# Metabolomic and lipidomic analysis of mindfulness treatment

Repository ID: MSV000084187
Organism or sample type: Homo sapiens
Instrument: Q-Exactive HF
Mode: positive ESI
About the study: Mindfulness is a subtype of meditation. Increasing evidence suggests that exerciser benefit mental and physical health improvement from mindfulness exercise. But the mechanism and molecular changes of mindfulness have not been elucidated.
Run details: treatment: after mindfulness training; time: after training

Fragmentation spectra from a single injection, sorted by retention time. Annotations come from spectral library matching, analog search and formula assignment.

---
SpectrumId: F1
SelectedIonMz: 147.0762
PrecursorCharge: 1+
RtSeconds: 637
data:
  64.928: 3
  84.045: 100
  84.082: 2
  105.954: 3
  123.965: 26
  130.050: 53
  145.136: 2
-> Ion formula C5H11N2O3+; adduct and structure open. Likely class: Carboxylic acids and derivatives. Confidence 1.00.
Peak formulas, by exact mass: m/z 130.050 C5H8NO3+ (NH3 lost) | m/z 84.045 C4H6NO+ (CH5NO2 lost)

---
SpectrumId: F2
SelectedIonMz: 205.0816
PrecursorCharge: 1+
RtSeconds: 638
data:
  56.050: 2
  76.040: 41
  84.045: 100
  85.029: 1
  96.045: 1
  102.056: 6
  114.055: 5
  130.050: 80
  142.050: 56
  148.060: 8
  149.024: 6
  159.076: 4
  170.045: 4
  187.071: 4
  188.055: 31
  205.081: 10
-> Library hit: Glutamylglycine; C7H12N2O5; [M+H]+; C(CC(=O)NCC(=O)O)C(N)C(=O)O. (Carboxylic acids and derivatives).
Peak formulas, by exact mass: m/z 205.081 precursor | m/z 188.055 C7H10NO5+ (NH3 lost) | m/z 159.076 C6H11N2O3+ (CH2O2 lost) | m/z 142.050 C6H8NO3+ (CH5NO2 lost) | m/z 130.050 C5H8NO3+ (C2H5NO2 lost) | m/z 114.055 C5H8NO2+ (C2H5NO3 lost) | m/z 102.056 C4H8NO2+ (C3H5NO3 lost) | m/z 96.045 C5H6NO+ (C2H7NO4 lost) | m/z 84.045 C4H6NO+ (C3H7NO4 lost) | m/z 76.040 C2H6NO2+ (C5H7NO3 lost) | m/z 56.050 C3H6N+ (C4H7NO5 lost)

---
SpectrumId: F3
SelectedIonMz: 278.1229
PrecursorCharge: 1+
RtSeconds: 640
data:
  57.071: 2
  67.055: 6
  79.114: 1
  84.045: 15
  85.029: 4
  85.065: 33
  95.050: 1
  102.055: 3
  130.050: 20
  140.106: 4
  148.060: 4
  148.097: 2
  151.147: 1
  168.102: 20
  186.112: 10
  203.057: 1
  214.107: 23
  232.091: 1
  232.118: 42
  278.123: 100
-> Ion C11H20NO7+, likely [M+H]+ of C11H19NO7; structure open. Likely class: Carboxylic acids and derivatives. Confidence 1.00.
Peak formulas, by exact mass: m/z 278.123 precursor | m/z 232.118 C10H18NO5+ (CH2O2 lost) | m/z 214.107 C10H16NO4+ (CH2O2 + H2O lost) | m/z 186.112 C9H16NO3+ (C2H4O4 lost) | m/z 168.102 C9H14NO2+ (C2H6O5 lost) | m/z 148.060 C5H10NO4+ (C6H10O3 lost) | m/z 140.106 C8H14NO+ (C3H6O6 lost) | m/z 130.050 C5H8NO3+ (C6H12O4 lost) | m/z 102.055 C4H8NO2+ (C7H12O5 lost) | m/z 85.065 C5H9O+ (C6H11NO6 lost) | m/z 85.029 C4H5O2+ (C7H15NO5 lost) | m/z 84.045 C4H6NO+ (C7H14O6 lost) | m/z 67.055 C5H7+

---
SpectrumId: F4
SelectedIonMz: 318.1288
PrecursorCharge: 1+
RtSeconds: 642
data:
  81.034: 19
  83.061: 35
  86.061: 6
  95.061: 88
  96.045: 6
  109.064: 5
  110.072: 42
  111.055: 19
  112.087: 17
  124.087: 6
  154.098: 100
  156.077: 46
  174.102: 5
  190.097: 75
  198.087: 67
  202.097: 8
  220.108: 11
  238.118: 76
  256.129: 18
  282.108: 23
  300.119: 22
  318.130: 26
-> Ion C12H20N3O7+, likely [M+H]+ of C12H19N3O7; structure open. Likely class: Carboxylic acids and derivatives. Confidence 0.99.
Peak formulas, by exact mass: m/z 318.130 precursor | m/z 300.119 C12H18N3O6+ (H2O lost) | m/z 282.108 C12H16N3O5+ (2 H2O lost) | m/z 256.129 C11H18N3O4+ (CH2O3 lost) | m/z 238.118 C11H16N3O3+ (CH4O4 lost) | m/z 220.108 C11H14N3O2+ (CH6O5 lost) | m/z 202.097 C11H12N3O+ (CH8O6 lost) | m/z 198.087 C8H12N3O3+ (C4H8O4 lost) | m/z 190.097 C10H12N3O+ (C2H8O6 lost) | m/z 156.077 C6H10N3O2+ (C6H10O5 lost) | m/z 154.098 C7H12N3O+ (C5H8O6 lost) | m/z 124.087 C6H10N3+ (C6H10O7 lost) | m/z 112.087 C5H10N3+ | m/z 111.055 C5H7N2O+ | m/z 110.072 C5H8N3+ | m/z 96.045 C5H6NO+ | m/z 95.061 C5H7N2+ | m/z 86.061 C4H8NO+ | m/z 83.061 C4H7N2+ | m/z 81.034 C5H5O+
Ranked candidates for C12H19N3O7 [M+H]+: O=CC(NC(Cc1cnc[nH]1)C(=O)O)C(O)C(O)C(O)CO (in silico) 0.14 | O=C(O)C(Cc1cnc[nH]1)NC1OC(CO)C(O)C(O)C1O 0.04 | none of these 0.82

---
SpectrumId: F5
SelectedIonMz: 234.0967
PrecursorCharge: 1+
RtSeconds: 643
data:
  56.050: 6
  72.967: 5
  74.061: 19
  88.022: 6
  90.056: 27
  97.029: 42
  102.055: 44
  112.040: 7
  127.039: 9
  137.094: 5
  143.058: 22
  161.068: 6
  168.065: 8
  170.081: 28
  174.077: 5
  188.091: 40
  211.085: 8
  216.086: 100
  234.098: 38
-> Ion formula C9H16NO6+; adduct and structure open. Likely class: Carboxylic acids and derivatives. Confidence 1.00.
Peak formulas, by exact mass: m/z 234.098 precursor | m/z 216.086 C9H14NO5+ (H2O lost) | m/z 188.091 C8H14NO4+ (CH2O2 lost) | m/z 174.077 C7H12NO4+ (C2H4O2 lost) | m/z 170.081 C8H12NO3+ (CH2O2 + H2O lost) | m/z 168.065 C8H10NO3+ (CH6O3 lost) | m/z 127.039 C6H7O3+ (C3H9NO3 lost) | m/z 112.040 C5H6NO2+ (C4H10O4 lost) | m/z 102.055 C4H8NO2+ (C5H8O4 lost) | m/z 97.029 C5H5O2+ (C4H11NO4 lost) | m/z 90.056 C3H8NO2+ (C6H8O4 lost) | m/z 74.061 C3H8NO+ (C6H8O5 lost) | m/z 56.050 C3H6N+ (C6H10O6 lost)

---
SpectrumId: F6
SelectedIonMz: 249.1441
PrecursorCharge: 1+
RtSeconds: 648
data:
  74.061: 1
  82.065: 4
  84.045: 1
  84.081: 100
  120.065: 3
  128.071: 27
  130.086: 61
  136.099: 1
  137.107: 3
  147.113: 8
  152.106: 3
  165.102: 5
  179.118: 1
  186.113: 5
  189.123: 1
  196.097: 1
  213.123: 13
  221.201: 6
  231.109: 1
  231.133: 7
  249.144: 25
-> Ion C10H21N2O5+, likely [M+H]+ of C10H20N2O5; structure open. Likely class: Carboxylic acids and derivatives. Confidence 0.99.
Peak formulas, by exact mass: m/z 249.144 precursor | m/z 213.123 C10H17N2O3+ (2 H2O lost) | m/z 186.113 C9H16NO3+ (CH5NO2 lost) | m/z 165.102 C9H13N2O+ (CH8O4 lost) | m/z 147.113 C6H15N2O2+ (C4H6O3 lost) | m/z 130.086 C6H12NO2+ (C4H9NO3 lost) | m/z 128.071 C6H10NO2+ (C4H11NO3 lost) | m/z 84.081 C5H10N+ (C5H11NO5 lost)
Ranked candidates for C10H20N2O5 [M+H]+: NC(CCCCNCC(=O)C(O)CO)C(=O)O 0.28 | CC(O)C(NC(CCCCN)C(=O)O)C(=O)O (in silico) 0.04 | none of these 0.68

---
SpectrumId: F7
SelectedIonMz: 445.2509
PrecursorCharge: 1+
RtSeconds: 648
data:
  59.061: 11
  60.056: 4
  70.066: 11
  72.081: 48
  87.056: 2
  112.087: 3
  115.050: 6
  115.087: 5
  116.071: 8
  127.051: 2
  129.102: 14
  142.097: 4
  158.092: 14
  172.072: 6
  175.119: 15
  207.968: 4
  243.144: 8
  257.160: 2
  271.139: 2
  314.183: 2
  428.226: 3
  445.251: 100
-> Ion C17H33N8O6+, likely [M+H]+ of C17H32N8O6; structure open. Likely class: Polypeptides. Confidence 0.92.
Peak formulas, by exact mass: m/z 445.251 precursor | m/z 428.226 C17H30N7O6+ (NH3 lost) | m/z 243.144 C8H17N7O2+• | m/z 175.119 C6H15N4O2+ | m/z 172.072 C6H10N3O3+ | m/z 158.092 C6H12N3O2+ | m/z 142.097 C6H12N3O+ | m/z 129.102 C6H13N2O+ | m/z 116.071 C5H10NO2+ | m/z 115.087 C5H11N2O+ | m/z 115.050 C4H7N2O2+ | m/z 112.087 C5H10N3+ | m/z 72.081 C4H10N+ | m/z 70.066 C4H8N+ | m/z 59.061 C2H7N2+

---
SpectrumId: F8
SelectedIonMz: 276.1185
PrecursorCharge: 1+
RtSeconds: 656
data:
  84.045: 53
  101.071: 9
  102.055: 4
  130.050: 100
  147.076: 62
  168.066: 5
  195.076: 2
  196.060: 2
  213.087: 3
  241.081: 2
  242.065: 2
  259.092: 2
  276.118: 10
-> [M+H]+ of gamma-Glutamylglutamine (C10H17N3O6); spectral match. NC(=O)CCC(NC(=O)CCC(N)C(=O)O)C(=O)O Ambiguous: Glu-Gln (NC(=O)CCC(NC(=O)C(N)CCC(=O)O)C(=O)O) fits too. (Organic acids and derivatives > Carboxylic acids and derivatives).
Peak formulas, by exact mass: m/z 276.118 precursor | m/z 259.092 C10H15N2O6+ (NH3 lost) | m/z 213.087 C9H13N2O4+ (CH5NO2 lost) | m/z 196.060 C9H10NO4+ (CH8N2O2 lost) | m/z 195.076 C9H11N2O3+ (CH7NO3 lost) | m/z 168.066 C8H10NO3+ (C2H8N2O3 lost) | m/z 147.076 C5H11N2O3+ (C5H7NO3 lost) | m/z 130.050 C5H8NO3+ (C5H10N2O3 lost) | m/z 102.055 C4H8NO2+ (C6H10N2O4 lost) | m/z 101.071 C4H9N2O+ (C6H9NO5 lost) | m/z 84.045 C4H6NO+ (C6H12N2O5 lost)

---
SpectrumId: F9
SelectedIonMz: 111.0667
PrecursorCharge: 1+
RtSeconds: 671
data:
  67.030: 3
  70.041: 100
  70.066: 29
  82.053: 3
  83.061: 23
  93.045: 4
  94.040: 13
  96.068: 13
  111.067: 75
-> Ion formula C4H7N4+; adduct and structure open. Confidence 0.99.
Peak formulas, by exact mass: m/z 111.067 precursor | m/z 94.040 C4H4N3+ (NH3 lost)

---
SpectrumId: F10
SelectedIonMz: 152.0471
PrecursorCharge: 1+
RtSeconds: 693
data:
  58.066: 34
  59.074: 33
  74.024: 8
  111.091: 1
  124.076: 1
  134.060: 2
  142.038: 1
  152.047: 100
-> No confident match or formula.

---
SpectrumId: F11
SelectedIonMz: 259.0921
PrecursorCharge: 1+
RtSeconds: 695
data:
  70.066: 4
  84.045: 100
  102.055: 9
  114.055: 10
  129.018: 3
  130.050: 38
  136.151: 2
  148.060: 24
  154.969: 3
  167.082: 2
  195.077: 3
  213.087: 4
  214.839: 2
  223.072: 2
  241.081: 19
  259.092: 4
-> Ion formula C10H15N2O6+; adduct and structure open. Likely class: Carboxylic acids and derivatives. Confidence 1.00.
Peak formulas, by exact mass: m/z 259.092 precursor | m/z 241.081 C10H13N2O5+ (H2O lost) | m/z 213.087 C9H13N2O4+ (CH2O2 lost) | m/z 148.060 C5H10NO4+ (C5H5NO2 lost) | m/z 130.050 C5H8NO3+ (C5H7NO3 lost) | m/z 114.055 C5H8NO2+ (C5H7NO4 lost) | m/z 102.055 C4H8NO2+ (C6H7NO4 lost) | m/z 84.045 C4H6NO+ (C6H9NO5 lost) | m/z 70.066 C4H8N+ (C6H7NO6 lost)

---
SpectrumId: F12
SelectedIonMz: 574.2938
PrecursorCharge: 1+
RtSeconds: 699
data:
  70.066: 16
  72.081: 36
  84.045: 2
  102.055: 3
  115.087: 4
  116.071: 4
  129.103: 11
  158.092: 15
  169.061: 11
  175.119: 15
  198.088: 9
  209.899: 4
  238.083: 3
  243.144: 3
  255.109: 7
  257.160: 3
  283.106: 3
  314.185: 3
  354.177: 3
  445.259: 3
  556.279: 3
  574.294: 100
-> Ion C22H40N9O9+, likely [M+H]+ of C22H39N9O9; structure open. Likely class: Polypeptides. Confidence 0.97.
Peak formulas, by exact mass: m/z 574.294 precursor | m/z 314.185 C14H20N9+ | m/z 283.106 C12H11N8O+ | m/z 255.109 C10H15N4O4+ | m/z 198.088 C8H12N3O3+ | m/z 175.119 C6H15N4O2+ | m/z 169.061 C7H9N2O3+ | m/z 158.092 C6H12N3O2+ | m/z 129.103 C6H13N2O+ | m/z 116.071 C5H10NO2+ | m/z 115.087 C5H11N2O+ | m/z 102.055 C4H8NO2+ | m/z 84.045 C4H6NO+ | m/z 72.081 C4H10N+ | m/z 70.066 C4H8N+

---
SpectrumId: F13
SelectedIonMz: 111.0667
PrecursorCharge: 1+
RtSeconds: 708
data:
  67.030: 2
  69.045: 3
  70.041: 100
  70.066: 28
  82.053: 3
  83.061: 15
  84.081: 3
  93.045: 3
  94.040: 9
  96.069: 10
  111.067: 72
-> Ion formula C4H7N4+; adduct and structure open. Confidence 0.99.
Peak formulas, by exact mass: m/z 111.067 precursor | m/z 94.040 C4H4N3+ (NH3 lost)

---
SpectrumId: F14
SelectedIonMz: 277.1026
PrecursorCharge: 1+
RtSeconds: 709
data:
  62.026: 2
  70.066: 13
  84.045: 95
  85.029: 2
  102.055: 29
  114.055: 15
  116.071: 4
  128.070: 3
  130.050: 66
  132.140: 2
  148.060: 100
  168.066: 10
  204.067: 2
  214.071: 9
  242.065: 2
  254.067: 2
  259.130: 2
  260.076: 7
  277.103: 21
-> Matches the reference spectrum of .gamma.-Glutamyl-L-glutamic Acid. Formula C10H16N2O7, ion [M+H]+, structure NC(CCC(=O)NC(CCC(=O)O)C(=O)O)C(=O)O. Class: Carboxylic acids and derivatives.
Peak formulas, by exact mass: m/z 277.103 precursor | m/z 260.076 C10H14NO7+ (NH3 lost) | m/z 214.071 C9H12NO5+ (CH5NO2 lost) | m/z 168.066 C8H10NO3+ (C2H7NO4 lost) | m/z 148.060 C5H10NO4+ (C5H7NO3 lost) | m/z 130.050 C5H8NO3+ (C5H9NO4 lost) | m/z 102.055 C4H8NO2+ (C6H9NO5 lost) | m/z 85.029 C4H5O2+ (C6H12N2O5 lost) | m/z 84.045 C4H6NO+ (C6H11NO6 lost) | m/z 70.066 C4H8N+

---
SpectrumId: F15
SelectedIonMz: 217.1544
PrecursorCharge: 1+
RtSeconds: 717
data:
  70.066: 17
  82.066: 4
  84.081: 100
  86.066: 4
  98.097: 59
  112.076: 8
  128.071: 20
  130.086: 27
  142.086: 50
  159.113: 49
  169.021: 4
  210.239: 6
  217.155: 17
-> Ion C10H21N2O3+, likely [M+H]+ of C10H20N2O3; structure open. Likely class: Carboxylic acids and derivatives. Confidence 0.96.
Peak formulas, by exact mass: m/z 217.155 precursor | m/z 159.113 C7H15N2O2+ (C3H6O lost) | m/z 142.086 C7H12NO2+ (C3H9NO lost) | m/z 130.086 C6H12NO2+ (C4H9NO lost) | m/z 128.071 C6H10NO2+ (C4H11NO lost) | m/z 112.076 C6H10NO+ (C4H11NO2 lost) | m/z 98.097 C6H12N+ (C4H9NO3 lost) | m/z 84.081 C5H10N+ (C5H11NO3 lost) | m/z 82.066 C5H8N+ (C5H13NO3 lost) | m/z 70.066 C4H8N+ (C6H13NO3 lost)
Ranked candidates for C10H20N2O3 [M+H]+: CC(=O)CCNCCCCC(N)C(=O)O (in silico) 0.19 | none of these 0.81

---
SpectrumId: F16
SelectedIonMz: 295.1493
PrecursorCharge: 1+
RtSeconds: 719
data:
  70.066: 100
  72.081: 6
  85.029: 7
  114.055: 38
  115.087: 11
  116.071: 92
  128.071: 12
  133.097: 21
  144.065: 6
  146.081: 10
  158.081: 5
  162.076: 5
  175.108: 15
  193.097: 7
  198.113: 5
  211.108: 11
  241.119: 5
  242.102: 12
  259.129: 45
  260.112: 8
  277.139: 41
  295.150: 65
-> Ion C11H23N2O7+, likely [M+H]+ of C11H22N2O7; structure open. Confidence 0.98.
Peak formulas, by exact mass: m/z 295.150 precursor | m/z 277.139 C11H21N2O6+ (H2O lost) | m/z 260.112 C11H18NO6+ (H2O + NH3 lost) | m/z 259.129 C11H19N2O5+ (2 H2O lost) | m/z 242.102 C11H16NO5+ (2 H2O + NH3 lost) | m/z 241.119 C11H17N2O4+ (3 H2O lost) | m/z 211.108 C10H15N2O3+ (CH8O4 lost) | m/z 198.113 C10H16NO3+ (CH7NO4 lost) | m/z 193.097 C10H13N2O2+ (CH10O5 lost) | m/z 175.108 C7H15N2O3+ (C4H8O4 lost) | m/z 162.076 C6H12NO4+ (C5H11NO3 lost) | m/z 158.081 C7H12NO3+ (C4H11NO4 lost) | m/z 146.081 C6H12NO3+ (C5H11NO4 lost) | m/z 144.065 C6H10NO3+ (C5H13NO4 lost) | m/z 133.097 C5H13N2O2+ (C6H10O5 lost) | m/z 128.071 C6H10NO2+ (C5H13NO5 lost) | m/z 116.071 C5H10NO2+ (C6H13NO5 lost) | m/z 115.087 C5H11N2O+ (C6H12O6 lost) | m/z 114.055 C5H8NO2+ (C6H15NO5 lost) | m/z 85.029 C4H5O2+ | m/z 72.081 C4H10N+ | m/z 70.066 C4H8N+

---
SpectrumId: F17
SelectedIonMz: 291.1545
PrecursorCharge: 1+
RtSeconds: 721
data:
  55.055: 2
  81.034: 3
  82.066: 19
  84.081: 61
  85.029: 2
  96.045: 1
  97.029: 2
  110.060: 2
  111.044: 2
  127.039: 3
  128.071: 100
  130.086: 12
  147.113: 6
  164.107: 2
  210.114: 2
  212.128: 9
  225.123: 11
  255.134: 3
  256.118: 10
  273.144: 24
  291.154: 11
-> Ion formula C12H23N2O6+; adduct and structure open. Likely class: Carboxylic acids and derivatives. Confidence 1.00.
Peak formulas, by exact mass: m/z 291.154 precursor | m/z 273.144 C12H21N2O5+ (H2O lost) | m/z 256.118 C12H18NO5+ (H2O + NH3 lost) | m/z 225.123 C11H17N2O3+ (CH6O3 lost) | m/z 212.128 C11H18NO3+ (CH5NO3 lost) | m/z 147.113 C6H15N2O2+ (C6H8O4 lost) | m/z 130.086 C6H12NO2+ (C6H11NO4 lost) | m/z 128.071 C6H10NO2+ (C6H13NO4 lost) | m/z 84.081 C5H10N+ | m/z 82.066 C5H8N+

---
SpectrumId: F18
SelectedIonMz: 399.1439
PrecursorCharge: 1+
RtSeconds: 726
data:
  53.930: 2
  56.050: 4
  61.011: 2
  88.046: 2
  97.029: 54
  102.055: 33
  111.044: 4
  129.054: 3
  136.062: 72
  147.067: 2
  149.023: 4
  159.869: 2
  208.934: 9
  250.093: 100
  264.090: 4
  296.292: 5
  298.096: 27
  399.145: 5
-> Putatively S-adenosyl-L-methionine (C15H22N6O5S, [M+H]+): C[S+](CCC(N)C(=O)[O-])CC1OC(n2cnc3c(N)ncnc32)C(O)C1O. Class: Nucleosides, nucleotides, and analogues > 5-deoxyribonucleosides.
Peak formulas, by exact mass: m/z 399.145 precursor | m/z 298.096 C11H16N5O3S+ (C4H7NO2 lost) | m/z 250.093 C10H12N5O3+ (C5H11NO2S lost) | m/z 136.062 C5H6N5+ protonated adenine | m/z 102.055 C4H8NO2+ | m/z 97.029 C5H5O2+

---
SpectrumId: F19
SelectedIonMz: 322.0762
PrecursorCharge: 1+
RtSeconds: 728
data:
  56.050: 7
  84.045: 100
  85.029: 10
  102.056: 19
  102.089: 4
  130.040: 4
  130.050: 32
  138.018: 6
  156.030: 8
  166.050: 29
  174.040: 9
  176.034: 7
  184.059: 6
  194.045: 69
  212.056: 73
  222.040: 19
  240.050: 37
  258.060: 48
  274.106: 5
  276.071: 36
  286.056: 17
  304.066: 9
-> Ion C11H16NO10+, likely [M+H]+ of C11H15NO10; structure open. Likely class: Carboxylic acids and derivatives. Confidence 0.99.
Peak formulas, by exact mass: m/z 304.066 C11H14NO9+ (H2O lost) | m/z 286.056 C11H12NO8+ (2 H2O lost) | m/z 276.071 C10H14NO8+ (CH2O2 lost) | m/z 240.050 C10H10NO6+ (CH6O4 lost) | m/z 222.040 C10H8NO5+ (CH8O5 lost) | m/z 212.056 C9H10NO5+ (C2H6O5 lost) | m/z 194.045 C9H8NO4+ (C2H8O6 lost) | m/z 176.034 C9H6NO3+ (C2H10O7 lost) | m/z 174.040 C6H8NO5+ (C5H8O5 lost) | m/z 166.050 C8H8NO3+ (C3H8O7 lost) | m/z 156.030 C6H6NO4+ (C5H10O6 lost) | m/z 138.018 C6H4NO3+ (C5H12O7 lost) | m/z 130.050 C5H8NO3+ (C6H8O7 lost) | m/z 102.056 C4H8NO2+ | m/z 85.029 C4H5O2+ | m/z 84.045 C4H6NO+ | m/z 56.050 C3H6N+
Ranked candidates for C11H15NO10 [M+H]+: O=C(O)CCC(NC(=O)CC(O)(CC(=O)O)C(=O)O)C(=O)O 0.37 | O=C(O)CCC(NC(=O)C(O)(CC(=O)O)CC(=O)O)C(=O)O 0.11 | NC(CCC(=O)O)C(=O)OC(CC(=O)O)(CC(=O)O)C(=O)O 0.06 | none of these 0.46

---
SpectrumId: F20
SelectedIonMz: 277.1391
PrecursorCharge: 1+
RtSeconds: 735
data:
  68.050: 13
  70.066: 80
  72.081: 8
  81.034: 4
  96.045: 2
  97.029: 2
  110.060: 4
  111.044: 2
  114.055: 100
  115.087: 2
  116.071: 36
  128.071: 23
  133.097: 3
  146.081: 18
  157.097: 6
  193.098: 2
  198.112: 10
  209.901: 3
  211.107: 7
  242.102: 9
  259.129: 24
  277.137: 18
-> Ion formula C11H21N2O6+; adduct and structure open. Likely class: Carboxylic acids and derivatives. Confidence 1.00.
Peak formulas, by exact mass: m/z 277.137 precursor | m/z 259.129 C11H19N2O5+ (H2O lost) | m/z 242.102 C11H16NO5+ (H2O + NH3 lost) | m/z 211.107 C10H15N2O3+ (CH6O3 lost) | m/z 198.112 C10H16NO3+ (CH5NO3 lost) | m/z 157.097 C7H13N2O2+ (C4H8O4 lost) | m/z 146.081 C6H12NO3+ (C5H9NO3 lost) | m/z 128.071 C6H10NO2+ (C5H11NO4 lost) | m/z 116.071 C5H10NO2+ (C6H11NO4 lost) | m/z 114.055 C5H8NO2+ (C6H13NO4 lost) | m/z 72.081 C4H10N+ | m/z 70.066 C4H8N+ | m/z 68.050 C4H6N+
Ranked candidates for C11H22N2O7 [M+H-H2O]+: NC(CCCNCC(=O)C(O)C(O)C(O)CO)C(=O)O (in silico) 0.13 | NC(CCCNCC1(O)OCC(O)C(O)C1O)C(=O)O 0.09 | NC(CCCNCC1(O)OC(CO)C(O)C1O)C(=O)O (in silico) 0.04 | NCCCC(NCC(=O)C(O)C(O)C(O)CO)C(=O)O 0.04 | none of these 0.70

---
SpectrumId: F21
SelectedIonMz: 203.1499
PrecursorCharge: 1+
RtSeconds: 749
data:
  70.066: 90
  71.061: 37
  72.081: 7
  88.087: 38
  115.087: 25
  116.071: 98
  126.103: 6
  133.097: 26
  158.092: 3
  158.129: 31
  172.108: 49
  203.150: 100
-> Level 2: Symmetric dimethylarginine | C8H18N4O2 | [M+H]+ | CN=C(NC)NCCCC(N)C(=O)O Could also be N,N-dimethylarginine (CN(C)C(=N)NCCCC(N)C(=O)O). Compound class: Carboxylic acids and derivatives.
Peak formulas, by exact mass: m/z 203.150 precursor | m/z 172.108 C7H14N3O2+ (CH5N lost) | m/z 158.129 C7H16N3O+ (CH3NO lost) | m/z 133.097 C5H13N2O2+ (C3H6N2 lost) | m/z 126.103 C6H12N3+ (C2H7NO2 lost) | m/z 116.071 C5H10NO2+ (C3H9N3 lost) | m/z 115.087 C5H11N2O+ (C3H8N2O lost) | m/z 88.087 C3H10N3+ (C5H9NO2 lost) | m/z 72.081 C4H10N+ (C4H9N3O2 lost) | m/z 71.061 C3H7N2+ (C5H12N2O2 lost) | m/z 70.066 C4H8N+ (C4H11N3O2 lost)

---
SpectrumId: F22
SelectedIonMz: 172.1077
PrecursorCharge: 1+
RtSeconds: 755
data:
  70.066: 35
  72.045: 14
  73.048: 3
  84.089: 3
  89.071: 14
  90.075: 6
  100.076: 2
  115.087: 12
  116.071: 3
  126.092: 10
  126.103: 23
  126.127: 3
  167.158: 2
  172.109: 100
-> Ion formula C7H14N3O2+; adduct and structure open. Likely class: Carboxylic acids and derivatives. Confidence 0.97.
Peak formulas, by exact mass: m/z 172.109 precursor | m/z 126.103 C6H12N3+ (CH2O2 lost) | m/z 116.071 C5H10NO2+ (C2H4N2 lost) | m/z 115.087 C5H11N2O+ (C2H3NO lost) | m/z 100.076 C5H10NO+ (C2H4N2O lost) | m/z 89.071 C3H9N2O+ (C4H5NO lost) | m/z 72.045 C3H6NO+ (C4H8N2O lost) | m/z 70.066 C4H8N+ (C3H6N2O2 lost)
Ranked candidates for C7H13N3O2 [M+H]+: N-(2-aminoacetyl)pyrrolidine-2-carboxamide, NCC(=O)NC(=O)C1CCCN1 0.25 | none of these 0.75

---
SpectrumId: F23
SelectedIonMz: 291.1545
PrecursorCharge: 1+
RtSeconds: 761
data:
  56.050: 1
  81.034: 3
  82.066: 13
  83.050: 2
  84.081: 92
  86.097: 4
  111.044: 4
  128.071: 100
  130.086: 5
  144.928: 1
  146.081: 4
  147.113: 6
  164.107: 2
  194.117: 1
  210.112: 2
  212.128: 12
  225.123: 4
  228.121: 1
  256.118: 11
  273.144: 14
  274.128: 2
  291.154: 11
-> Ion formula C12H23N2O6+; adduct and structure open. Likely class: Carboxylic acids and derivatives. Confidence 1.00.
Peak formulas, by exact mass: m/z 291.154 precursor | m/z 273.144 C12H21N2O5+ (H2O lost) | m/z 256.118 C12H18NO5+ (H2O + NH3 lost) | m/z 212.128 C11H18NO3+ (CH5NO3 lost) | m/z 147.113 C6H15N2O2+ (C6H8O4 lost) | m/z 146.081 C6H12NO3+ (C6H11NO3 lost) | m/z 130.086 C6H12NO2+ (C6H11NO4 lost) | m/z 128.071 C6H10NO2+ (C6H13NO4 lost) | m/z 111.044 C6H7O2+ (C6H16N2O4 lost) | m/z 86.097 C5H12N+ | m/z 84.081 C5H10N+ | m/z 82.066 C5H8N+

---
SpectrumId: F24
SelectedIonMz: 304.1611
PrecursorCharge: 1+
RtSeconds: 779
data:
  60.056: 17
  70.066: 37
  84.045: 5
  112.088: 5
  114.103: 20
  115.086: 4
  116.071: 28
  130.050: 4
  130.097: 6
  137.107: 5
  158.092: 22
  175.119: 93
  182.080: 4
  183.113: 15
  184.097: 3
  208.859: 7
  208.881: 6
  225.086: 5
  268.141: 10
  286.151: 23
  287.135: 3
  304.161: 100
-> Ion C11H22N5O5+, likely [M+H]+ of C11H21N5O5; structure open. Likely class: Carboxylic acids and derivatives. Confidence 0.98.
Peak formulas, by exact mass: m/z 304.161 precursor | m/z 286.151 C11H20N5O4+ (H2O lost) | m/z 268.141 C11H18N5O3+ (2 H2O lost) | m/z 183.113 C9H15N2O2+ (C2H7N3O3 lost) | m/z 175.119 C6H15N4O2+ (C5H7NO3 lost) | m/z 158.092 C6H12N3O2+ (C5H10N2O3 lost) | m/z 137.107 C8H13N2+ (C3H9N3O5 lost) | m/z 130.097 C5H12N3O+ (C6H10N2O4 lost) | m/z 130.050 C5H8NO3+ (C6H14N4O2 lost) | m/z 116.071 C5H10NO2+ (C6H12N4O3 lost) | m/z 114.103 C5H12N3+ (C6H10N2O5 lost) | m/z 112.088 C5H10N3+ (C6H12N2O5 lost) | m/z 84.045 C4H6NO+ | m/z 70.066 C4H8N+
Ranked candidates for C11H21N5O5 [M+H]+: gamma-Glutamylarginine, N=C(N)NCCCC(NC(=O)CCC(N)C(=O)O)C(=O)O 0.45 | none of these 0.55

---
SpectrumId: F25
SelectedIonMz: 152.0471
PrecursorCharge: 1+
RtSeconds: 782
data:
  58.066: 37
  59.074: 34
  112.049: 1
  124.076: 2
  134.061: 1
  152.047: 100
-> Not annotated.
